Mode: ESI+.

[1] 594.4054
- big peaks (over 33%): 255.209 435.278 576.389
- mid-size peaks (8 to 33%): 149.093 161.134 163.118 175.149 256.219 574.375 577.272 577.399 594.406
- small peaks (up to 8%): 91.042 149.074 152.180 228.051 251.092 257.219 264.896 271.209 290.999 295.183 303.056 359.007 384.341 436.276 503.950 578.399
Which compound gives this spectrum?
Composition C33H56NO8+; not identified further. Likely class: Steroids and steroid derivatives. Confidence 0.92. It comes off at 1.2 min.
Fragment ions: 594.406 C33H56NO8+ precursor; 577.399 C33H55NO7+•; 576.389 C33H54NO7+; 256.219 C19H28+•; 251.092 C13H15O5+; 228.051 C9H10NO6+; 175.149 C13H19+

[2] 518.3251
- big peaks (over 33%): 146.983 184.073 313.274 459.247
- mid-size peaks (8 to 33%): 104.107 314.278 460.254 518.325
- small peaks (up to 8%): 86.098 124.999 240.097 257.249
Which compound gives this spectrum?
Composition C24H50NNaO7P+; not identified further. Likely class: Glycerophospholipids. Confidence 1.00. It comes off at 6.8 min.
Fragment ions: 518.325 C24H50NNaO7P+ precursor; 459.247 C21H41NaO7P+; 313.274 C19H37O3+; 257.249 C16H33O2+; 146.983 C2H5NaO4P+; 104.107 C5H14NO+

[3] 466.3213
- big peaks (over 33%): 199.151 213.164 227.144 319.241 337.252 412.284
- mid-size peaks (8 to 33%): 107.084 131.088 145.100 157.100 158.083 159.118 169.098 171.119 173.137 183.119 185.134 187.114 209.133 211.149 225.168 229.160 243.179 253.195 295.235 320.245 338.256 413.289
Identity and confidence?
Composition C26H44NO6+; not identified further. Likely class: Steroids and steroid derivatives. Confidence 1.00. It comes off at 4.0 min.
Fragment ions: 337.252 C24H33O+; 253.195 C19H25+; 227.144 C16H19O+; 213.164 C16H21+; 211.149 C16H19+; 209.133 C16H17+; 159.118 C12H15+

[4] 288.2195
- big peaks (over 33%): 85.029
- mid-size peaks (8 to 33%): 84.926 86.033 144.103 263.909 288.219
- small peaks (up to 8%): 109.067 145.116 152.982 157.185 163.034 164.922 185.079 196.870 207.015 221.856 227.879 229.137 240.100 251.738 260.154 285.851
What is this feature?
Composition C15H30NO4+; not identified further. Likely class: Fatty Acyls. Confidence 0.99. It comes off at 3.0 min.
Fragment ions: 288.219 C15H30NO4+ precursor; 144.103 C7H14NO2+; 85.029 C4H5O2+

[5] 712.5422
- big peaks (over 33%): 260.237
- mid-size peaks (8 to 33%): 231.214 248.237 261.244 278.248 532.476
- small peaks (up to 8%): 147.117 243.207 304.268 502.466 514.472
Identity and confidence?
C40H74NO9+; most likely C40H73NO9 as [M+H]+. No structure assigned. Likely class: Sphingolipids. Confidence 0.95. It comes off at 13.3 min.
Fragment ions: 532.476 C34H62NO3+; 278.248 C18H32NO+; 260.237 C18H30N+; 248.237 C17H30N+; 147.117 C11H15+

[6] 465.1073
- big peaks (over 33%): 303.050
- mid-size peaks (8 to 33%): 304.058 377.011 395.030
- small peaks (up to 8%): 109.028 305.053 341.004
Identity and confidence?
Composition C21H21O12+; not identified further. Likely class: Flavonoids. Confidence 0.97. It comes off at 1.0 min.
Fragment ions: 304.058 C15H12O7+•; 303.050 C15H11O7+; 109.028 C6H5O2+

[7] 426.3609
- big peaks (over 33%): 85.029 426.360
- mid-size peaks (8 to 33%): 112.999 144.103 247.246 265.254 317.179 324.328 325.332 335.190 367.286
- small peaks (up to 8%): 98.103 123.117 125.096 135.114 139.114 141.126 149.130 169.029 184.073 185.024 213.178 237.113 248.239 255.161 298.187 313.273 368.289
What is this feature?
Level 3: CAR 18:1 | C25H47NO4 | [M+H]+. Double-bond position and branching are not determined. It comes off at 8.5 min.
Fragment ions: 426.360 C25H48NO4+ precursor; 367.286 C22H39O4+; 324.328 C21H42NO+; 313.273 C19H37O3+; 265.254 C18H33O+; 248.239 C17H30N+; 144.103 C7H14NO2+; 125.096 C8H13O+; 123.117 C9H15+; 85.029 C4H5O2+

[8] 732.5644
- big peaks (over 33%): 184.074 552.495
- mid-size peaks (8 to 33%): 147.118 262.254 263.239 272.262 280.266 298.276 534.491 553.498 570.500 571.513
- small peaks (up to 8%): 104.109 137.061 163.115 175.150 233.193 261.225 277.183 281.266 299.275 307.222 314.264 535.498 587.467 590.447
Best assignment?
PC 32:1, C40H78NO8P, [M+H]+; phosphatidylcholine by its class-specific fragments. Sum composition; the individual chains are not resolved. It comes off at 13.5 min.
Fragment ions: 587.467 C37H63O5+; 571.513 C38H67O3+; 570.500 C34H69NO3P+; 534.491 C34H64NO3+; 299.275 C22H35+; 298.276 C18H36NO2+; 263.239 C18H31O+; 262.254 C18H32N+; 184.074 C5H15NO4P+; 147.118 C11H15+; 137.061 C8H9O2+

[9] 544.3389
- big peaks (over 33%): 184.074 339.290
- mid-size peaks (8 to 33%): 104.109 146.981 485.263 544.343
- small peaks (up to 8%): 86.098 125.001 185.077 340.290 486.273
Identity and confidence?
Composition C26H52NNaO7P+; not identified further. Likely class: Glycerophospholipids. Confidence 0.95. It comes off at 7.2 min.
Fragment ions: 544.343 C26H52NNaO7P+ precursor; 485.263 C23H43NaO7P+; 339.290 C21H39O3+; 146.981 C2H5NaO4P+

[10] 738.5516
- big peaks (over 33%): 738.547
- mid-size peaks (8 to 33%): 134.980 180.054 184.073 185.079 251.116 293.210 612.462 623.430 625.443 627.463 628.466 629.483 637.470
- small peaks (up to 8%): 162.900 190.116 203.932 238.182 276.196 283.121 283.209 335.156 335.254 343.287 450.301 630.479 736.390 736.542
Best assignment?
ether phosphatidylcholine; PC O-34:5; C42H76NO7P; [M+H]+. Sum composition; the individual chains are not resolved. It comes off at 14.6 min.
Fragment ions: 630.479 C39H67O4P+•; 623.430 C35H62NO6P+•; 450.301 C22H45NO6P+; 343.287 C23H37NO+•; 283.121 C17H17NO3+•; 276.196 C17H26NO2+; 251.116 C13H17NO4+•; 238.182 C14H24NO2+; 184.073 C9H12O4+•

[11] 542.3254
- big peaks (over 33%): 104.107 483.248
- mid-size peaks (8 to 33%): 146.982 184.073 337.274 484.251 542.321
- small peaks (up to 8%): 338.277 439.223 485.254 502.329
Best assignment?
Composition C26H50NNaO7P+; not identified further. Likely class: Glycerophospholipids. Confidence 0.99. It comes off at 6.6 min.
Fragment ions: 542.321 C26H50NNaO7P+ precursor; 483.248 C23H41NaO7P+; 439.223 C21H37NaO6P+; 337.274 C21H37O3+; 146.982 C2H5NaO4P+; 104.107 C5H14NO+

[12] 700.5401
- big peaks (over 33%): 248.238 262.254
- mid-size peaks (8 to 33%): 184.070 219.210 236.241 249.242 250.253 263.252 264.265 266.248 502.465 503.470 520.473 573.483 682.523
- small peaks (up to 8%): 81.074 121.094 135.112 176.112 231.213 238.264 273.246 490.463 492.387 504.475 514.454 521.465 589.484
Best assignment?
C39H74NO9+; most likely C39H73NO9 as [M+H]+. No structure assigned. Likely class: Sphingolipids. Confidence 0.90. It comes off at 13.5 min.
Fragment ions: 589.484 C37H65O5+; 520.473 C33H62NO3+; 502.465 C33H60NO2+; 490.463 C32H60NO2+; 266.248 C17H32NO+; 262.254 C18H32N+; 250.253 C17H32N+; 248.238 C17H30N+

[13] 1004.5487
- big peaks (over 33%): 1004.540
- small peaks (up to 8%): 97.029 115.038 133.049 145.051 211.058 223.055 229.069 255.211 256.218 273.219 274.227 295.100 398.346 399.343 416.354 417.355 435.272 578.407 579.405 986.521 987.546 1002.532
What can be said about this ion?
C49H82NO20+; most likely C49H81NO20 as [M+H]+. No structure assigned. Likely class: Steroids and steroid derivatives. Confidence 0.93. It comes off at 2.9 min.
Fragment ions: 1004.540 C49H82NO20+ precursor; 987.546 C49H81NO19+•; 579.405 C37H55O5+; 578.407 C33H56NO7+; 416.354 C27H46NO2+; 295.100 C21H13NO+•; 255.211 C19H27+; 133.049 C5H9O4+; 115.038 C5H7O3+; 97.029 C5H5O2+

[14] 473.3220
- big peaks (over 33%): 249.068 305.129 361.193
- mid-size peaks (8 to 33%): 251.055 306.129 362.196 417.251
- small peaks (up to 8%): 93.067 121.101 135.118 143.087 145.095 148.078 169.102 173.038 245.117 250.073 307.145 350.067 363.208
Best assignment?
C29H46O3P+; most likely C29H45O3P as [M+H]+. No structure assigned. Likely class: Benzene and substituted derivatives. Confidence 0.91. It comes off at 13.8 min.
Chance of each structure for C29H45O3P [M+H]+: CC(C)(C)c1ccc(OP(C)(=O)Oc2ccc(C(C)(C)C)cc2C(C)(C)C)c(C(C)(C)C)c1 (0.25); bis(2,4-ditert-butylphenyl) methyl phosphite, COP(Oc1ccc(C(C)(C)C)cc1C(C)(C)C)Oc1ccc(C(C)(C)C)cc1C(C)(C)C (0.14); Cc1cc(C(C)(C)C)c(OP(O)Oc2ccc(C(C)(C)C)cc2C(C)(C)C)c(C(C)(C)C)c1 (0.11); something else (0.50)
Fragment ions: 363.208 C21H32O3P+; 361.193 C21H30O3P+; 305.129 C17H22O3P+; 249.068 C13H14O3P+; 169.102 C13H13+; 143.087 C11H11+; 135.118 C10H15+; 121.101 C9H13+

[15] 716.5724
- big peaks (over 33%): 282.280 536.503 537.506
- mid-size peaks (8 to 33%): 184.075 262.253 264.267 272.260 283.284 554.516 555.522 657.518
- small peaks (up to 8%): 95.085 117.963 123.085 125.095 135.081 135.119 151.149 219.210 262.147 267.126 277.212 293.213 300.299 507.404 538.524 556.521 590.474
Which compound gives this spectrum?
C40H78NO9+; most likely C40H77NO9 as [M+H]+. No structure assigned. Likely class: Sphingolipids. Confidence 0.92. It comes off at 14.6 min.
Fragment ions: 554.516 C34H68NO4+; 536.503 C34H66NO3+; 282.280 C18H36NO+; 272.260 C16H34NO2+; 262.253 C18H32N+; 184.075 C12H10NO+; 151.149 C11H19+; 135.081 C9H11O+

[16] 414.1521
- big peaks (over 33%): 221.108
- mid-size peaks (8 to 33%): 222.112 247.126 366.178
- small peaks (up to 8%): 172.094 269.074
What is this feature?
C21H24N3O4S+; most likely C21H23N3O4S as [M+H]+. No structure assigned. Likely class: Benzothiazepines. Confidence 0.92. It comes off at 1.7 min.
Chance of each structure for C21H23N3O4S [M+H]+: O=C(O)COCCN1CCN(C2=Nc3ccccc3S(=O)c3ccccc32)CC1 (in silico) (0.20); something else (0.80)
Fragment ions: 269.074 C15H13N2OS+; 247.126 C14H19N2S+; 221.108 C15H13N2+

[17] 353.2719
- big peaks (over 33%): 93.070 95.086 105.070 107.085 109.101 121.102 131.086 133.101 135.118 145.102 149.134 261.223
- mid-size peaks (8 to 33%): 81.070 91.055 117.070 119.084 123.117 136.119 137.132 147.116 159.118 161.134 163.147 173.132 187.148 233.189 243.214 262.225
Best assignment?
C21H37O4+; most likely C21H36O4 as [M+H]+. No structure assigned. Confidence 0.92. It comes off at 6.5 min.
Fragment ions: 261.223 C18H29O+; 187.148 C14H19+; 159.118 C12H15+; 147.116 C11H15+; 145.102 C11H13+; 135.118 C10H15+; 133.101 C10H13+; 131.086 C10H11+; 123.117 C9H15+; 121.102 C9H13+; 117.070 C9H9+; 109.101 C8H13+; 107.085 C8H11+; 105.070 C8H9+; 95.086 C7H11+; 93.070 C7H9+; 91.055 C7H7+; 81.070 C6H9+

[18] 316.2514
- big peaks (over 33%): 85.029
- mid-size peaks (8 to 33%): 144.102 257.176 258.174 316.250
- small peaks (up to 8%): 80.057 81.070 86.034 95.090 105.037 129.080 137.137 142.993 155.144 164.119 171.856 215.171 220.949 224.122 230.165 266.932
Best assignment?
Fragments are those of a acylcarnitine. Mass fits CAR 10:0, C17H33NO4, as [M+H]+. It comes off at 4.3 min.
Fragment ions: 316.250 C17H34NO4+ precursor; 257.176 C14H25O4+; 155.144 C10H19O+; 144.102 C7H14NO2+; 85.029 C4H5O2+; 81.070 C6H9+

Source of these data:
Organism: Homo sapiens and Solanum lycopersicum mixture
MS platform: maXis
Material: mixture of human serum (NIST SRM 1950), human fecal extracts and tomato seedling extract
Serum percent: 50
Extract: 70/30 methanol/water, SPE Oasis HLB
Study: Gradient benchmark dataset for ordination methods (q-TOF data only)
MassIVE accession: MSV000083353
